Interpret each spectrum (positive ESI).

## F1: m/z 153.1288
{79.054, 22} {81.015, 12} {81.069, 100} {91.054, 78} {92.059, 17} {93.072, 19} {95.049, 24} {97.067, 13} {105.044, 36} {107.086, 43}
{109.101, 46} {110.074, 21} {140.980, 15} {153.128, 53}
Ion formula C10H17O+; adduct and structure open. Elutes at 151 s.
Candidates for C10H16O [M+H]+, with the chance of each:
  0.23 Perillyl alcohol, C=C(C)C1CC=C(CO)CC1
  0.10 Pulegone, CC(C)=C1CCC(C)CC1=O
  0.67 none of these

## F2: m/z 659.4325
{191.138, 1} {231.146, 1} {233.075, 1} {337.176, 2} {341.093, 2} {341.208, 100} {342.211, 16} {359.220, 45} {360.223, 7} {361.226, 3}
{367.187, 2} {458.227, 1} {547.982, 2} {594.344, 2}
Ion formula C40H60NaO6+; adduct and structure open. Elutes at 209 s.

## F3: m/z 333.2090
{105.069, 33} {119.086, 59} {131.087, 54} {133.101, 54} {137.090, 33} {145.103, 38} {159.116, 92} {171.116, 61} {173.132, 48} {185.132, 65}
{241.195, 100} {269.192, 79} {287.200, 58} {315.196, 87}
Ion formula C20H29O4+; adduct and structure open. Elutes at 179 s.

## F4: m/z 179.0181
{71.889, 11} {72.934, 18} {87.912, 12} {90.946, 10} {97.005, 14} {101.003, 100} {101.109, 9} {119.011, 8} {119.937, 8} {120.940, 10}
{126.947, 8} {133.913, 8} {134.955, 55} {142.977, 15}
Ion formula C4H12NaO2S2+; adduct and structure open. Another ion of the same compound would help confirm this. Elutes at 504 s.

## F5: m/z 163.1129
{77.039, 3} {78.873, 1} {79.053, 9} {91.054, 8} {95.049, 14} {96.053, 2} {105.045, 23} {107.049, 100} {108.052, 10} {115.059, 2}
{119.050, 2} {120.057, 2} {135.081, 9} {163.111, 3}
Ion formula C11H15O+; adduct and structure open. Elutes at 183 s.

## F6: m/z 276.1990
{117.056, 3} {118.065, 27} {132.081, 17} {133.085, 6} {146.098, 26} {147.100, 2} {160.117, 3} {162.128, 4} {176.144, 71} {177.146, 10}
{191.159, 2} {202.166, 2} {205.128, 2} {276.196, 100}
Ion formula C17H26NO2+; adduct and structure open. Elutes at 164 s.

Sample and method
Acquired on: Maxis II HD Bruker q-TOF
Run type: standard
Project: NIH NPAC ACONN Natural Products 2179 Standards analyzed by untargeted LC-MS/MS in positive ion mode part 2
